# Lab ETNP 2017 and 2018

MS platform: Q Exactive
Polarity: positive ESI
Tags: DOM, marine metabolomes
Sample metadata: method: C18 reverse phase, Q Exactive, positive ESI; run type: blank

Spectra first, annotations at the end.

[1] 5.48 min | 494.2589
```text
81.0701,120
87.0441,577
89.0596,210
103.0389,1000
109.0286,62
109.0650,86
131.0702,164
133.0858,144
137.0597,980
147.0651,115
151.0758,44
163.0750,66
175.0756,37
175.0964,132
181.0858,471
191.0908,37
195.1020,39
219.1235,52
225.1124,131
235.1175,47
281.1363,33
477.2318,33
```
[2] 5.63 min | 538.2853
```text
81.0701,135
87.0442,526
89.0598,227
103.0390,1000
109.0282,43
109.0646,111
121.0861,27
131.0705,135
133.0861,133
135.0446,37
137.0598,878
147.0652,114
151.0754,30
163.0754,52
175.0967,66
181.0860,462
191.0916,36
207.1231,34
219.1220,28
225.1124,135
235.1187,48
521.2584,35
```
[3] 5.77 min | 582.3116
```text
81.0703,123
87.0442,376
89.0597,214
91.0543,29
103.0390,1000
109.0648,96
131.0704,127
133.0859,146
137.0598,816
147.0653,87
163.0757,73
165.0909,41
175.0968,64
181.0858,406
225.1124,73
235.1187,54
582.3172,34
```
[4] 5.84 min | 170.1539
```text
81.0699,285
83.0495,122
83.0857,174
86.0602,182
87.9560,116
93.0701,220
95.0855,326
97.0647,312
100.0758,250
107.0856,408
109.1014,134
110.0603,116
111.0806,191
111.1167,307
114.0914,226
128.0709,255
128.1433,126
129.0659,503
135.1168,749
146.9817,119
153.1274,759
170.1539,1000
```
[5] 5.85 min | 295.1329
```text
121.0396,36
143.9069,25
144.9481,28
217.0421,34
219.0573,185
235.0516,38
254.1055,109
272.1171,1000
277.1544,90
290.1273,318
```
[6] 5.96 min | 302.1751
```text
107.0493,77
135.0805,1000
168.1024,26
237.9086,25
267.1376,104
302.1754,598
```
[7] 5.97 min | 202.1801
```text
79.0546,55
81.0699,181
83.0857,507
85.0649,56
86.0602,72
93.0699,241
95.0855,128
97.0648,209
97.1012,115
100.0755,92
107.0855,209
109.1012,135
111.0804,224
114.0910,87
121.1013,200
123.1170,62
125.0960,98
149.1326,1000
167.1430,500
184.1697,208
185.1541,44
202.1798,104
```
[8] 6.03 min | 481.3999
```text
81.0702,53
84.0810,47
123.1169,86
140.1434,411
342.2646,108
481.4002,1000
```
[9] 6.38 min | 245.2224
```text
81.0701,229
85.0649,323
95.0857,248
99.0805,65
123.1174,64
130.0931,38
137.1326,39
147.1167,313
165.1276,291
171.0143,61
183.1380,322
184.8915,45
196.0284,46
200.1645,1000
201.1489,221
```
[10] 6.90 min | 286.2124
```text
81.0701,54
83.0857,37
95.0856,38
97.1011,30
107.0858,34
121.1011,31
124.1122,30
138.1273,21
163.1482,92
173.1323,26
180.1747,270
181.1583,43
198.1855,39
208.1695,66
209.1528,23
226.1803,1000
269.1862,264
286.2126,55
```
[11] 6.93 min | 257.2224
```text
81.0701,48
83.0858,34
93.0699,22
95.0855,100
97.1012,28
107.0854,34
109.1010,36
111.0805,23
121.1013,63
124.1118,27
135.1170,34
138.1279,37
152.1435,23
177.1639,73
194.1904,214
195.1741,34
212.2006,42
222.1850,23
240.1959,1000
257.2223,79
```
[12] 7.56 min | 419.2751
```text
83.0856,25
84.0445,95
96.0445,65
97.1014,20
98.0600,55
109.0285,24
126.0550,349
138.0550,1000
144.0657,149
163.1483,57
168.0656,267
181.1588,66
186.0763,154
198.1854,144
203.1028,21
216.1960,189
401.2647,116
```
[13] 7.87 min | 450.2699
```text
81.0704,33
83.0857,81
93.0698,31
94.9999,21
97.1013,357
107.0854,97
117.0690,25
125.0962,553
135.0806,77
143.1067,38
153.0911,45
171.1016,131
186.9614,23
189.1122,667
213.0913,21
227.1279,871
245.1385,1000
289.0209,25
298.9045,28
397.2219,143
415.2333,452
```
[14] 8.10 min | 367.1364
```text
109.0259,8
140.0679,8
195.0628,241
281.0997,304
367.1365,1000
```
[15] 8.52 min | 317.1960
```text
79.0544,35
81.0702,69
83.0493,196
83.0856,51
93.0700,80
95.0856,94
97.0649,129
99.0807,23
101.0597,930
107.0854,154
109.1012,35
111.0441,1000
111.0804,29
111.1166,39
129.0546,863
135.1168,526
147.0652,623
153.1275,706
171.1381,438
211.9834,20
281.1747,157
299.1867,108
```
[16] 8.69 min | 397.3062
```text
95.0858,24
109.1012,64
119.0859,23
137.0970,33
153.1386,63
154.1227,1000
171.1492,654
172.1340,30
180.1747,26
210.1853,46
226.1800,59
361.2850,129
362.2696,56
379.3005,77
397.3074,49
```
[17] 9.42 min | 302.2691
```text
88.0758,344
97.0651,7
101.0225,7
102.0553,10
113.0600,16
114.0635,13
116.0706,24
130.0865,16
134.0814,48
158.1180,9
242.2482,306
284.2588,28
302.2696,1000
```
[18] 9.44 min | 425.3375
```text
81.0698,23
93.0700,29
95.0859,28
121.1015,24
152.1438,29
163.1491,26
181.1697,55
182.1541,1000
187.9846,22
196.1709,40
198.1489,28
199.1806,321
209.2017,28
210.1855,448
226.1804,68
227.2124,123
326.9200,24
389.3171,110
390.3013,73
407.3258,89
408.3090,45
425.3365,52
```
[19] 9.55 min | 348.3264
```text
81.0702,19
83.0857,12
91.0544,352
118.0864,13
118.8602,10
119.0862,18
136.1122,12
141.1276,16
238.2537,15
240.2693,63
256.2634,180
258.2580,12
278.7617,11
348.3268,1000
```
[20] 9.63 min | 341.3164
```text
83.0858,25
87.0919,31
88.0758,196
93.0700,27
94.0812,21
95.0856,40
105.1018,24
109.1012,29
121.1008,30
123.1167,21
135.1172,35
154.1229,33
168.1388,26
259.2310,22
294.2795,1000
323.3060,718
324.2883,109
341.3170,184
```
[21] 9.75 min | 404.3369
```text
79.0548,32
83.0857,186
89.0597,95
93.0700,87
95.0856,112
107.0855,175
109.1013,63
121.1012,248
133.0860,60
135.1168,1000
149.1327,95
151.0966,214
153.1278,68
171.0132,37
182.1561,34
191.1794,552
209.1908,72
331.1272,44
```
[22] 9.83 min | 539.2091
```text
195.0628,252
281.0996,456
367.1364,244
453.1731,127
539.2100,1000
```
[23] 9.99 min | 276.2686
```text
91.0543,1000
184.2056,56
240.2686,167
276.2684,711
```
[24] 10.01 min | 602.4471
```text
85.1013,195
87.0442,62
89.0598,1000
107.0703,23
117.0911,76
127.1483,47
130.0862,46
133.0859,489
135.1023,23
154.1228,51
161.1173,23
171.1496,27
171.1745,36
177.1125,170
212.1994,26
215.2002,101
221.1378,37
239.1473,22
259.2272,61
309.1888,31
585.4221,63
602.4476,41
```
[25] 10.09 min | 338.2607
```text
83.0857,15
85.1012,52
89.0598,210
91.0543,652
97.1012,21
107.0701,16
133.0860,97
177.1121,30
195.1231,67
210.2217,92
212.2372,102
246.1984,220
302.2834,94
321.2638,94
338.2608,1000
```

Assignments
1 (494.2589): Ion C22H40NO11+, likely [M+NH4]+ of C22H36O11; structure open. Estimated probability 0.99.
Chance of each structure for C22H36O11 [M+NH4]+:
O=C(O)COCCOCCOCCOCCOCCOCCOCCOc1ccc(O)cc1 (in silico): 0.12
other: 0.88
Assigned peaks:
235.1175: C10H19O6+
225.1124: C12H17O4+
219.1235: C10H19O5+
181.0858: C10H13O3+
175.0964: C8H15O4+
163.0750: C10H11O2+
151.0758: C9H11O2+
147.0651: C6H11O4+
137.0597: C8H9O2+
133.0858: C6H13O3+
131.0702: C6H11O3+
109.0650: C7H9O+
109.0286: C6H5O2+
103.0389: C4H7O3+
89.0596: C4H9O2+
87.0441: C4H7O2+
81.0701: C6H9+
2 (538.2853): Best ion formula, uncertain: C24H44NO12+.
Assigned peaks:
235.1187: C10H19O6+
225.1124: C12H17O4+
181.0860: C10H13O3+
175.0967: C8H15O4+
163.0754: C10H11O2+
147.0652: C6H11O4+
137.0598: C8H9O2+
133.0861: C6H13O3+
131.0705: C6H11O3+
109.0646: C7H9O+
109.0282: C6H5O2+
103.0390: C4H7O3+
89.0598: C4H9O2+
87.0442: C4H7O2+
81.0701: C6H9+
3 (582.3116): Ion C26H48NO13+, likely [M+NH4]+ of C26H44O13; structure open. Estimated probability 0.97.
Assigned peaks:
582.3172: C26H48NO13+ precursor
225.1124: C12H17O4+
181.0858: C10H13O3+
175.0968: C8H15O4+
165.0909: C10H13O2+
163.0757: C10H11O2+
147.0653: C6H11O4+
137.0598: C8H9O2+
133.0859: C6H13O3+
131.0704: C6H11O3+
109.0648: C7H9O+
103.0390: C4H7O3+
89.0597: C4H9O2+
87.0442: C4H7O2+
81.0703: C6H9+
4 (170.1539): Ion formula C10H20NO+; adduct and structure open.
Assigned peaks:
170.1539: C10H20NO+ precursor
153.1274: C10H17O+ (NH3 lost)
135.1168: C10H15+ (H2O + NH3 lost)
128.1433: C8H18N+ (C2H2O lost)
114.0914: C6H12NO+ (C4H8 lost)
111.1167: C8H15+ (C2H5NO lost)
111.0806: C7H11O+ (C3H9N lost)
109.1014: C8H13+ (C2H7NO lost)
107.0856: C8H11+ (C2H9NO lost)
100.0758: C5H10NO+ (C5H10 lost)
97.0647: C6H9O+ (C4H11N lost)
95.0855: C7H11+ (C3H9NO lost)
93.0701: C7H9+ (C3H11NO lost)
86.0602: C4H8NO+ (C6H12 lost)
83.0857: C6H11+ (C4H9NO lost)
83.0495: C5H7O+ (C5H13N lost)
81.0699: C6H9+ (C4H11NO lost)
5 (295.1329): No annotation.
6 (302.1751): Ion formula C18H24NO3+; adduct and structure open.
Assigned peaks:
302.1754: C18H24NO3+ precursor
267.1376: C18H19O2+ (H2O + NH3 lost)
135.0805: C9H11O+
107.0493: C7H7O+
7 (202.1801): Ion formula C11H24NO2+; adduct and structure open.
Assigned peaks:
202.1798: C11H24NO2+ precursor
185.1541: C11H21O2+ (NH3 lost)
184.1697: C11H22NO+ (H2O lost)
167.1430: C11H19O+ (H2O + NH3 lost)
149.1326: C11H17+ (2 H2O + NH3 lost)
125.0960: C8H13O+ (C3H11NO lost)
123.1170: C9H15+ (C2H9NO2 lost)
121.1013: C9H13+ (C2H11NO2 lost)
114.0910: C6H12NO+ (C5H12O lost)
111.0804: C7H11O+ (C4H13NO lost)
109.1012: C8H13+ (C3H11NO2 lost)
107.0855: C8H11+ (C3H13NO2 lost)
100.0755: C5H10NO+
97.1012: C7H13+
97.0648: C6H9O+
95.0855: C7H11+
93.0699: C7H9+
86.0602: C4H8NO+
85.0649: C5H9O+
83.0857: C6H11+
81.0699: C6H9+
79.0546: C6H7+
8 (481.3999): C28H52N2O4, seen as [M+H]+. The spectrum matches Bis(2,2,6,6-tetramethyl-4-piperidyl)sebacate, C1(C)(C)CC(OC(=O)CCCCCCCCC(=O)OC2CC(C)(C)NC(C)(C)C2)CC(C)(C)N1 (MSI level 2).
Assigned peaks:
481.4002: C28H53N2O4+ precursor
342.2646: C19H36NO4+
140.1434: C9H18N+
123.1169: C9H15+
84.0810: C5H10N+ tetrahydropyridinium (piperidine type)
81.0702: C6H9+
9 (245.2224): Ion formula C13H29N2O2+; adduct and structure open. This ion alone may not settle the call.
Assigned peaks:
200.1645: C11H22NO2+ (C2H7N lost)
123.1174: C9H15+
99.0805: C6H11O+
95.0857: C7H11+
85.0649: C5H9O+
81.0701: C6H9+
10 (286.2124): Ion C14H28N3O3+, likely [M+H]+ of C14H27N3O3; structure open. Estimated probability 0.91.
Assigned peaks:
286.2126: C14H28N3O3+ precursor
269.1862: C14H25N2O3+ (NH3 lost)
226.1803: C13H24NO2+ (CH4N2O lost)
208.1695: C13H22NO+ (CH6N2O2 lost)
181.1583: C12H21O+
180.1747: C12H22N+
163.1482: C12H19+
81.0701: C6H9+
11 (257.2224): Ion C14H29N2O2+, likely [M+H]+ of C14H28N2O2; structure open.
Chance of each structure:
tetradecanediamide, NC(=O)CCCCCCCCCCCCC(N)=O as [M+H]+: 0.44
13-cyanotridecanoic acid, N#CCCCCCCCCCCCCC(=O)O as [M+NH4]+: 0.07
other: 0.49
Assigned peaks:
257.2223: C14H29N2O2+ precursor
240.1959: C14H26NO2+ (NH3 lost)
212.2006: C13H26NO+ (CH3NO lost)
194.1904: C13H24N+ (CH5NO2 lost)
177.1639: C13H21+ (CH8N2O2 lost)
121.1013: C9H13+
95.0855: C7H11+
81.0701: C6H9+
12 (419.2751): Ion C20H39N2O7+, likely [M+H]+ of C20H38N2O7; structure open.
Assigned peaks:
401.2647: C20H37N2O6+ (H2O lost)
216.1960: C12H26NO2+
198.1854: C12H24NO+
186.0763: C8H12NO4+
181.1588: C12H21O+
168.0656: C8H10NO3+
163.1483: C12H19+
144.0657: C6H10NO3+
138.0550: C7H8NO2+
126.0550: C6H8NO2+
98.0600: C5H8NO+
96.0445: C5H6NO+
84.0445: C4H6NO+
13 (450.2699): Best ion formula, uncertain: C21H40NO9+.
Assigned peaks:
415.2333: C21H35O8+ (H2O + NH3 lost)
397.2219: C21H33O7+ (2 H2O + NH3 lost)
245.1385: C12H21O5+
227.1279: C12H19O4+
189.1122: C9H17O4+
171.1016: C9H15O3+
153.0911: C9H13O2+
135.0806: C9H11O+
125.0962: C8H13O+
107.0854: C8H11+
97.1013: C7H13+
83.0857: C6H11+
14 (367.1364): Ion formula C16H24NaO8+; adduct and structure open.
Assigned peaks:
367.1365: C16H24NaO8+ precursor
281.0997: C12H18NaO6+ (C4H6O2 lost)
195.0628: C8H12NaO4+
15 (317.1960): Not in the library, but it fragments like 3-hydroxydecanoyl glutamic acid (CCCCCCCC(O)CC(=O)NC(CCC(=O)O)C(=O)O) offset by -0.9952 = +CH -N. So [M+H]+ of C16H28O6. Treat the relationship as a lead only.
Assigned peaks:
281.1747: C16H25O4+ (2 H2O lost)
153.1275: C10H17O+
147.0652: C6H11O4+
135.1168: C10H15+
129.0546: C6H9O3+
109.1012: C8H13+
107.0854: C8H11+
101.0597: C5H9O2+
97.0649: C6H9O+
95.0856: C7H11+
93.0700: C7H9+
83.0856: C6H11+
83.0493: C5H7O+
81.0702: C6H9+
79.0544: C6H7+
16 (397.3062): Ion C22H41N2O4+, likely [M+H]+ of C22H40N2O4; structure open. Estimated probability 0.85.
Chance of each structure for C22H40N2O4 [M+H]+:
NC(=O)CC1(CNC(=O)CCCCCCCCCCCC(=O)O)CCCCC1 (in silico): 0.11
other: 0.89
Assigned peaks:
397.3074: C22H41N2O4+ precursor
362.2696: C22H36NO3+ (H2O + NH3 lost)
361.2850: C22H37N2O2+ (2 H2O lost)
226.1800: C13H24NO2+
210.1853: C13H24NO+
171.1492: C9H19N2O+
154.1227: C9H16NO+
153.1386: C9H17N2+
109.1012: C8H13+
17 (302.2691): Ion formula C17H36NO3+; adduct and structure open. Estimated probability 1.00.
Assigned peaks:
302.2696: C17H36NO3+ precursor
284.2588: C17H34NO2+ (H2O lost)
242.2482: C15H32NO+ (C2H4O2 lost)
134.0814: C5H12NO3+
130.0865: C6H12NO2+
116.0706: C5H10NO2+
113.0600: C6H9O2+
88.0758: C4H10NO+
18 (425.3375): Ion formula C24H45N2O4+; adduct and structure open. Estimated probability 0.96.
Assigned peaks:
425.3365: C24H45N2O4+ precursor
407.3258: C24H43N2O3+ (H2O lost)
390.3013: C24H40NO3+ (H2O + NH3 lost)
389.3171: C24H41N2O2+ (2 H2O lost)
227.2124: C13H27N2O+
226.1804: C13H24NO2+
210.1855: C13H24NO+
199.1806: C11H23N2O+
182.1541: C11H20NO+
181.1697: C11H21N2+
19 (348.3264): Ion formula C23H42NO+; adduct and structure open. Class: Benzene and substituted derivatives. Estimated probability 1.00.
Assigned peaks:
348.3268: C23H42NO+ precursor
256.2634: C16H34NO+ (C7H8 lost)
240.2693: C16H34N+
238.2537: C16H32N+
141.1276: C9H17O+
119.0862: C9H11+
91.0544: C7H7+
81.0702: C6H9+
20 (341.3164): Ion C20H41N2O2+, likely [M+H]+ of C20H40N2O2; structure open. Estimated probability 0.95.
Assigned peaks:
341.3170: C20H41N2O2+ precursor
323.3060: C20H39N2O+ (H2O lost)
294.2795: C19H36NO+ (CH5NO lost)
88.0758: C4H10NO+
21 (404.3369): Best formula C22H42O5 as [M+NH4]+; not identified further.
Assigned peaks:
209.1908: C14H25O+
191.1794: C14H23+
153.1278: C10H17O+
151.0966: C6H15O4+
149.1327: C11H17+
135.1168: C10H15+
121.1012: C9H13+
109.1013: C8H13+
107.0855: C8H11+
95.0856: C7H11+
93.0700: C7H9+
83.0857: C6H11+
22 (539.2091): Ion formula C24H36NaO12+; adduct and structure open. Estimated probability 1.00.
Assigned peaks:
539.2100: C24H36NaO12+ precursor
453.1731: C20H30NaO10+ (C4H6O2 lost)
367.1364: C16H24NaO8+
281.0996: C12H18NaO6+
195.0628: C8H12NaO4+
23 (276.2686): Ion formula C19H34N+; adduct and structure open. Class: Benzene and substituted derivatives. Estimated probability 1.00.
Assigned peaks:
276.2684: C19H34N+ precursor
184.2056: C12H26N+ (C7H8 lost)
91.0543: C7H7+
24 (602.4471): Ion formula C29H64NO11+; adduct and structure open.
Assigned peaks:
602.4476: C29H64NO11+ precursor
585.4221: C29H61O11+ (NH3 lost)
259.2272: C15H31O3+
215.2002: C13H27O2+
177.1125: C8H17O4+
154.1228: C9H16NO+
133.0859: C6H13O3+
127.1483: C9H19+
117.0911: C6H13O2+
89.0598: C4H9O2+
87.0442: C4H7O2+
85.1013: C6H13+
25 (338.2607): Ion formula C21H37ClN+; adduct and structure open. Class: Benzene and substituted derivatives. Estimated probability 1.00.
Assigned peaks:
338.2608: C21H37ClN+ precursor
302.2834: C21H36N+ (HCl lost)
246.1984: C14H29ClN+ (C7H8 lost)
212.2372: C14H30N+
210.2217: C14H28N+
91.0543: C7H7+
85.1012: C6H13+
